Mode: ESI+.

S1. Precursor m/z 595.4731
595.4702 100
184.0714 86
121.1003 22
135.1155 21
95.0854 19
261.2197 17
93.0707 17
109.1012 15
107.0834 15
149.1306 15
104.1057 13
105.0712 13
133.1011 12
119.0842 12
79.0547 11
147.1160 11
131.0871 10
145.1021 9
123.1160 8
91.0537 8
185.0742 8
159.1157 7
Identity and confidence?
Precursor ion composition C39H63O4+; no structure assigned. Eluted at 9.6 min.
Assigned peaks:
79.0547 C6H7+
91.0537 C7H7+
95.0854 C7H11+
109.1012 C8H13+
119.0842 C9H11+
121.1003 C9H13+
123.1160 C9H15+
133.1011 C10H13+
135.1155 C10H15+
147.1160 C11H15+
149.1306 C11H17+
159.1157 C12H15+
184.0714 C9H12O4+•
261.2197 C18H29O+
595.4702 C39H63O4+ precursor

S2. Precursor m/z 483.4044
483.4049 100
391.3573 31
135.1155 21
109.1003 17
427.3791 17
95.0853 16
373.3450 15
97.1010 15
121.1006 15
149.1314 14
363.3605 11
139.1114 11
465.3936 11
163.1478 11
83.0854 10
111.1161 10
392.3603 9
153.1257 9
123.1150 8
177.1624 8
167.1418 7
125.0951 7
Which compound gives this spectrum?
Best ion formula, uncertain: C29H55O5+. Eluted at 9.3 min.
Assigned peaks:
83.0854 C6H11+
95.0853 C7H11+
97.1010 C7H13+
109.1003 C8H13+
111.1161 C8H15+
121.1006 C9H13+
125.0951 C8H13O+
135.1155 C10H15+
139.1114 C9H15O+
149.1314 C11H17+
153.1257 C10H17O+
163.1478 C12H19+
167.1418 C11H19O+
177.1624 C13H21+
363.3605 C25H47O+
373.3450 C26H45O+
391.3573 C26H47O2+
465.3936 C29H53O4+
483.4049 C29H55O5+ precursor

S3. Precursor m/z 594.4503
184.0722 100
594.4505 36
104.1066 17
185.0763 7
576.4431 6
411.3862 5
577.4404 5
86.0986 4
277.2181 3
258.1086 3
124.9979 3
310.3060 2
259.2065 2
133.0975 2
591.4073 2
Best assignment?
LPC 23:0, C31H64NO7P, [M+H]+; lysophosphatidylcholine by its class-specific fragments. Eluted at 9.4 min.
Assigned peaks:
104.1066 C5H14NO+
184.0722 C5H15NO4P+
594.4505 C31H65NO7P+ precursor

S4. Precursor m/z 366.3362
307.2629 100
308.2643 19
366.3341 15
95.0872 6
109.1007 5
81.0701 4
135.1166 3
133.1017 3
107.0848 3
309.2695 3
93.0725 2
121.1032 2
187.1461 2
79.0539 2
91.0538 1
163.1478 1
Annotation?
Likely formula C23H44NO2 ([M]+, ion C23H44NO2+). Eluted at 7.5 min.
Assigned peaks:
109.1007 C8H13+
307.2629 C20H35O2+
366.3341 C23H44NO2+ precursor

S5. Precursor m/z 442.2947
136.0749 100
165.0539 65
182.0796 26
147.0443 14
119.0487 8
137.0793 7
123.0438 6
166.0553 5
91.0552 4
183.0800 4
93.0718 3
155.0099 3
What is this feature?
[M+H]+ of FA 18:3 amide of tyrosine, C27H39NO4; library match, given at the level the spectrum supports. The chain is known only by its carbons and double bonds. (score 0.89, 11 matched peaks). Eluted at 7.5 min.
Assigned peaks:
119.0487 C8H7O+
123.0438 C7H7O2+
136.0749 C8H10NO+
147.0443 C9H7O2+
165.0539 C9H9O3+
182.0796 C9H12NO3+

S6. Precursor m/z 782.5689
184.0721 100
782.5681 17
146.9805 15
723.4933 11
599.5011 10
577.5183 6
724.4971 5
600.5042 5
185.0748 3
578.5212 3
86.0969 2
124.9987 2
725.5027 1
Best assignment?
Ion formula C42H82NNaO8P+; adduct and structure open. Class: Glycerophospholipids. Eluted at 9.5 min.
Assigned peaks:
146.9805 C2H5NaO4P+
577.5183 C37H69O4+
723.4933 C39H73NaO8P+
782.5681 C42H82NNaO8P+ precursor

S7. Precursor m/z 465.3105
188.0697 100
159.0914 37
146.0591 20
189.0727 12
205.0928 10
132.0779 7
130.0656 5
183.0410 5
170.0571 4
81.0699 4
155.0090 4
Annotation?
Ion formula C29H41N2O3+; adduct and structure open. Eluted at 8.0 min.
Assigned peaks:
130.0656 C9H8N+
146.0591 C9H8NO+
159.0914 C10H11N2+
188.0697 C11H10NO2+

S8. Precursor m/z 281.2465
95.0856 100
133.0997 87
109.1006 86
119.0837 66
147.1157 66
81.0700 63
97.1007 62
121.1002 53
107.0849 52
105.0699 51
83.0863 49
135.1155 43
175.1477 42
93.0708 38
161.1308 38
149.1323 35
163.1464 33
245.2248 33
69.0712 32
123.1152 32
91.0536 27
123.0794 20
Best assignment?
Ion formula C18H33O2+; adduct and structure open. Class: Fatty Acyls. Eluted at 8.6 min.
Assigned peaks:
81.0700 C6H9+
91.0536 C7H7+
95.0856 C7H11+
97.1007 C7H13+
105.0699 C8H9+
107.0849 C8H11+
109.1006 C8H13+
121.1002 C9H13+
123.0794 C8H11O+
123.1152 C9H15+
133.0997 C10H13+
135.1155 C10H15+
147.1157 C11H15+
149.1323 C11H17+
163.1464 C12H19+
245.2248 C18H29+

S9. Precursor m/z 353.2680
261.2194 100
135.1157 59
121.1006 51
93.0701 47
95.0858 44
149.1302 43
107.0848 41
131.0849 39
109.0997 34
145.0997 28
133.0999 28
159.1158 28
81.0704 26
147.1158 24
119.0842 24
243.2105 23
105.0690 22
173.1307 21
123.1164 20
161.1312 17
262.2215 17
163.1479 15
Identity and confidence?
[M+H]+ of MG 18:3, C21H36O4. Eluted at 7.7 min.
Assigned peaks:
81.0704 C6H9+
93.0701 C7H9+
95.0858 C7H11+
105.0690 C8H9+
107.0848 C8H11+
109.0997 C8H13+
119.0842 C9H11+
121.1006 C9H13+
123.1164 C9H15+
131.0849 C10H11+
133.0999 C10H13+
135.1157 C10H15+
145.0997 C11H13+
147.1158 C11H15+
159.1158 C12H15+
161.1312 C12H17+
163.1479 C12H19+
173.1307 C13H17+
243.2105 C18H27+
261.2194 C18H29O+

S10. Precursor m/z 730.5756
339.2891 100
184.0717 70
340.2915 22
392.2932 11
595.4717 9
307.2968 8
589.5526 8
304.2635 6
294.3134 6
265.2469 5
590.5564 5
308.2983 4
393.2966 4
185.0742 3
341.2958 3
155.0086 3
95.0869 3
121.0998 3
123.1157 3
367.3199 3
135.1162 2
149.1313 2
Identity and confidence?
Ion formula C41H81NO7P+; adduct and structure open. Class: Glycerophospholipids. Eluted at 9.8 min.
Assigned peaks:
184.0717 C5H15NO4P+
294.3134 C20H40N+
304.2635 C20H34NO+
307.2968 C21H39O+
339.2891 C21H39O3+
589.5526 C39H73O3+

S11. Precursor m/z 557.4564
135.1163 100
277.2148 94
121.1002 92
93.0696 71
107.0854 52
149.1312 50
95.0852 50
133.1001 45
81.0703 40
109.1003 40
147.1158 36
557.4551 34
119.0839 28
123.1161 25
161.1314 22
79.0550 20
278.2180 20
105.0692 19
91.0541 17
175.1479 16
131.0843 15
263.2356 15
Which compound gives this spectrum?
Ion formula C36H61O4+; adduct and structure open. Eluted at 10.0 min.
Assigned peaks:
81.0703 C6H9+
91.0541 C7H7+
93.0696 C7H9+
95.0852 C7H11+
105.0692 C8H9+
107.0854 C8H11+
109.1003 C8H13+
119.0839 C9H11+
121.1002 C9H13+
123.1161 C9H15+
131.0843 C10H11+
133.1001 C10H13+
135.1163 C10H15+
147.1158 C11H15+
149.1312 C11H17+
161.1314 C12H17+
175.1479 C13H19+
263.2356 C18H31O+
277.2148 C18H29O2+
557.4551 C36H61O4+ precursor

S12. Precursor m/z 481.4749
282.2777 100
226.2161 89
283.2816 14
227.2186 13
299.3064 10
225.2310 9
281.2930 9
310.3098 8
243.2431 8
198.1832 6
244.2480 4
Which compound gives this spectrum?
Likely formula C30H60N2O2 ([M+H]+, ion C30H61N2O2+). Eluted at 10.5 min.
Chance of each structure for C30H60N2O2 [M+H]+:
18% CCCCCCCCCCCCCCCC(=O)NCCNC(=O)CCCCCCCCCCC (in silico)
82% none of these
Assigned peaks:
198.1832 C12H24NO+
225.2310 C14H29N2+
226.2161 C14H28NO+
243.2431 C14H31N2O+
281.2930 C18H37N2+
282.2777 C18H36NO+
310.3098 C20H40NO+

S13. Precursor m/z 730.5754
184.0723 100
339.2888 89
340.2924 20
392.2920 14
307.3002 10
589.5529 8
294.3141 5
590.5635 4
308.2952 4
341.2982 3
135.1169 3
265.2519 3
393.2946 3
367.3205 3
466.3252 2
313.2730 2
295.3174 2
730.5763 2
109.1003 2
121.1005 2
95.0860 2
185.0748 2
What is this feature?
Ion formula C41H81NO7P+; adduct and structure open. Eluted at 9.1 min.
Assigned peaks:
184.0723 C5H15NO4P+
294.3141 C20H40N+
307.3002 C21H39O+
308.2952 C20H38NO+
339.2888 C21H39O3+
589.5529 C39H73O3+
590.5635 C35H77NO3P+
730.5763 C41H81NO7P+ precursor

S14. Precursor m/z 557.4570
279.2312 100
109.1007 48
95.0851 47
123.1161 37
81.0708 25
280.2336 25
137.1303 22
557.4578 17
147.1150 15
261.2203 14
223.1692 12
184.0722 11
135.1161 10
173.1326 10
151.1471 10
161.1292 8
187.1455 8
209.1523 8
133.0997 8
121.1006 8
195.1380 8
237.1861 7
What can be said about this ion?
Ion formula C36H61O4+; adduct and structure open. Eluted at 8.2 min.
Assigned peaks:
95.0851 C7H11+
109.1007 C8H13+
121.1006 C9H13+
123.1161 C9H15+
133.0997 C10H13+
135.1161 C10H15+
151.1471 C11H19+
173.1326 C13H17+
184.0722 C9H12O4+•
195.1380 C12H19O2+
209.1523 C13H21O2+
223.1692 C14H23O2+
261.2203 C18H29O+
279.2312 C18H31O2+
557.4578 C36H61O4+ precursor

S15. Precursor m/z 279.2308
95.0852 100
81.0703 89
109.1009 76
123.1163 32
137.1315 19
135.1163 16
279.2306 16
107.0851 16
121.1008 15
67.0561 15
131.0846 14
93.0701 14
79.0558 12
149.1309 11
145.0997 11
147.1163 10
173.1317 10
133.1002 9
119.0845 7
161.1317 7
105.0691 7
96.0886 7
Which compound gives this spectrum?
FA 18:3, C18H30O2, [M+H]+ (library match). The chain is known only by its carbons and double bonds. Eluted at 8.2 min.
Assigned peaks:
81.0703 C6H9+
93.0701 C7H9+
95.0852 C7H11+
105.0691 C8H9+
107.0851 C8H11+
109.1009 C8H13+
119.0845 C9H11+
121.1008 C9H13+
123.1163 C9H15+
131.0846 C10H11+
133.1002 C10H13+
135.1163 C10H15+
137.1315 C10H17+
145.0997 C11H13+
147.1163 C11H15+
149.1309 C11H17+
161.1317 C12H17+
279.2306 C18H31O2+ precursor

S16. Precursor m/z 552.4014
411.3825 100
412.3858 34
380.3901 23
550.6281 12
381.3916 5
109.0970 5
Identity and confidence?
Lipid: LPE 23:0 (C28H58NO7P, [M+H]+). The spectrum gives chain length, not branching or attachment site. Eluted at 9.3 min.
Assigned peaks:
411.3825 C26H51O3+

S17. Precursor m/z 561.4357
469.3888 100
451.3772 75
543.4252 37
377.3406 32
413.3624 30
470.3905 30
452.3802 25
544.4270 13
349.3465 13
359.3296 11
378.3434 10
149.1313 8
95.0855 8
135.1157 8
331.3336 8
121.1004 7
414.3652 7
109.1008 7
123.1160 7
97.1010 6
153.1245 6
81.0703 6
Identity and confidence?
Likely formula C31H60O8 ([M+H]+, ion C31H61O8+). Eluted at 8.7 min.
Chance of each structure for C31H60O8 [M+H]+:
16% O=C(CCCCCCCCCCCCCCCCCCCCCCCC(=O)OCC(O)CO)OCC(O)CO (in silico)
5% O=C(CCCCCCCCCCCCCCCCCCCCCCCC(=O)OC(CO)CO)OC(CO)CO (in silico)
79% none of these
Assigned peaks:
81.0703 C6H9+
95.0855 C7H11+
97.1010 C7H13+
109.1008 C8H13+
121.1004 C9H13+
123.1160 C9H15+
135.1157 C10H15+
149.1313 C11H17+
349.3465 C24H45O+
413.3624 C25H49O4+
451.3772 C28H51O4+
469.3888 C28H53O5+
543.4252 C31H59O7+

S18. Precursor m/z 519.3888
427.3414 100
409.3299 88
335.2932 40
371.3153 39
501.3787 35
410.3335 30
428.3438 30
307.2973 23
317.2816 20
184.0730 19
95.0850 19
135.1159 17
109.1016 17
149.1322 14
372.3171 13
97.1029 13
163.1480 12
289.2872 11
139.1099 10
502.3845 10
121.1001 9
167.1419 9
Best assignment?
Likely formula C28H54O8 ([M+H]+, ion C28H55O8+). Eluted at 7.8 min.
Chance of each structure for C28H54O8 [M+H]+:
14% O=C(CCCCCCCCCCCCCCCCCCCCC(=O)OCC(O)CO)OCC(O)CO (in silico)
3% CC(C)CCCCCCCCCCCCCCCC(CC(=O)OCC(O)CO)C(=O)OCC(O)CO
3% O=C(CCCCCCCCCCCCCCCCCCCCC(=O)OC(CO)CO)OC(CO)CO (in silico)
80% none of these
Assigned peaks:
95.0850 C7H11+
109.1016 C8H13+
121.1001 C9H13+
135.1159 C10H15+
139.1099 C9H15O+
149.1322 C11H17+
163.1480 C12H19+
167.1419 C11H19O+
184.0730 C9H12O4+•
307.2973 C21H39O+
371.3153 C22H43O4+
409.3299 C25H45O4+
427.3414 C25H47O5+
501.3787 C28H53O7+

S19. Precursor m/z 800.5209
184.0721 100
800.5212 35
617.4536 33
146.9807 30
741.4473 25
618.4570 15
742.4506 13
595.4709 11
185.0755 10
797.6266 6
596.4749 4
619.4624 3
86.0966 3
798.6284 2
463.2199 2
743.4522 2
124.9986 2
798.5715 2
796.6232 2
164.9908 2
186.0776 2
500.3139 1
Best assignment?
Ion formula C44H76NNaO8P+; adduct and structure open. Eluted at 10.1 min.
Assigned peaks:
146.9807 C2H5NaO4P+
741.4473 C41H67NaO8P+
742.4506 C41H68NaO8P+•
800.5212 C44H76NNaO8P+ precursor

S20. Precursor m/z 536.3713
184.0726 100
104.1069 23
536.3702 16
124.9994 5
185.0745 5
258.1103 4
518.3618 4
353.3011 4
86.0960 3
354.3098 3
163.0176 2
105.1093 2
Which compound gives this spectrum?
Lipid: LPC 19:1 (C27H54NO7P, [M+H]+). Double-bond position and branching are not determined. Eluted at 7.4 min.
Assigned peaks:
104.1069 C5H14NO+
124.9994 C2H6O4P+
184.0726 C5H15NO4P+
536.3702 C27H55NO7P+ precursor

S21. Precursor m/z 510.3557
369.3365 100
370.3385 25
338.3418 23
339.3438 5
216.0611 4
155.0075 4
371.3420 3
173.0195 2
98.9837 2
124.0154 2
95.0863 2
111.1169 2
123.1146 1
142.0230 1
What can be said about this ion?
Fragments are those of a lysophosphatidylethanolamine. Mass fits LPE 20:0, C25H52NO7P, as [M+H]+. Branching and the place of the chain on the backbone are not determined. Eluted at 8.2 min.
Assigned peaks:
216.0611 C5H15NO6P+
338.3418 C22H44NO+
369.3365 C23H45O3+

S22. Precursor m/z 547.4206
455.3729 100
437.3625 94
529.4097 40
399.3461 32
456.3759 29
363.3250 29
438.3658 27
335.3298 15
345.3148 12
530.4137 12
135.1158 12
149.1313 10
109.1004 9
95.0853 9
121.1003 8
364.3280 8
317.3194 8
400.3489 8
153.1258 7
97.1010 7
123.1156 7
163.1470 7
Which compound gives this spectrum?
Likely formula C30H58O8 ([M+H]+, ion C30H59O8+). Eluted at 8.4 min.
Chance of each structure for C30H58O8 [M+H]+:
45% bis(2,3-dihydroxypropyl) tetracosanedioate, O=C(CCCCCCCCCCCCCCCCCCCCCCC(=O)OCC(O)CO)OCC(O)CO
55% none of these
Assigned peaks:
95.0853 C7H11+
97.1010 C7H13+
109.1004 C8H13+
121.1003 C9H13+
123.1156 C9H15+
135.1158 C10H15+
149.1313 C11H17+
153.1258 C10H17O+
163.1470 C12H19+
335.3298 C23H43O+
399.3461 C24H47O4+
437.3625 C27H49O4+
455.3729 C27H51O5+
529.4097 C30H57O7+

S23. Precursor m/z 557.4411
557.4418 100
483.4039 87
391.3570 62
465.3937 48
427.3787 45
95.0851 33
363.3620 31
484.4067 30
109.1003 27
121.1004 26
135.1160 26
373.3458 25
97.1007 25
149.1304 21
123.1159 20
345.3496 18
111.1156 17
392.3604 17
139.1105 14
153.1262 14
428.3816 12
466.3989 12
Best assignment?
Best ion formula, uncertain: C32H61O7+. Eluted at 9.0 min.
Assigned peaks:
95.0851 C7H11+
97.1007 C7H13+
109.1003 C8H13+
111.1156 C8H15+
121.1004 C9H13+
123.1159 C9H15+
135.1160 C10H15+
139.1105 C9H15O+
153.1262 C10H17O+
345.3496 C25H45+
363.3620 C25H47O+
391.3570 C26H47O2+
427.3787 C26H51O4+
465.3937 C29H53O4+
483.4039 C29H55O5+
557.4418 C32H61O7+ precursor

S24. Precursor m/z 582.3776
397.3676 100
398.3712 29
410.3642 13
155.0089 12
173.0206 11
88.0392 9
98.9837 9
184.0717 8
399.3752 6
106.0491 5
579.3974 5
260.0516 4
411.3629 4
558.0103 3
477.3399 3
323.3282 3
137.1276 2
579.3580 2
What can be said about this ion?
Ion formula C28H57NO9P+; adduct and structure open. Eluted at 8.8 min.
Assigned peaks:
88.0392 C3H6NO2+
98.9837 H4O4P+
106.0491 C3H8NO3+
155.0089 C3H8O5P+
173.0206 C3H10O6P+
184.0717 C5H15NO4P+
397.3676 C25H49O3+

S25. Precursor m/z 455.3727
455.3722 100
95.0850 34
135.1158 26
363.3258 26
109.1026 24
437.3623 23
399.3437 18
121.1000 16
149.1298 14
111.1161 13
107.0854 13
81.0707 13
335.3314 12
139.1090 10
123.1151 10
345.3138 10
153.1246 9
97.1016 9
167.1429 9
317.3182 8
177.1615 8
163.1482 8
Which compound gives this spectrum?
Best ion formula, uncertain: C27H51O5+. Possibly an in-source product of S22. Eluted at 8.4 min.
Assigned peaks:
95.0850 C7H11+
97.1016 C7H13+
107.0854 C8H11+
111.1161 C8H15+
121.1000 C9H13+
135.1158 C10H15+
163.1482 C12H19+
167.1429 C11H19O+
317.3182 C23H41+
335.3314 C23H43O+
345.3138 C24H41O+
363.3258 C24H43O2+
399.3437 C24H47O4+
437.3623 C27H49O4+
455.3722 C27H51O5+ precursor

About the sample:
Source given for the study: food metagenome
Instrument: maXis
Study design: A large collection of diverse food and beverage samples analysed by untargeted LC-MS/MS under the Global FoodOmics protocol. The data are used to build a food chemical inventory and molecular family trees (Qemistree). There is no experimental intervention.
Material: chia seed black organic superfood
Method: dilution 1x
Study: GFOP - subsets - Qemistree
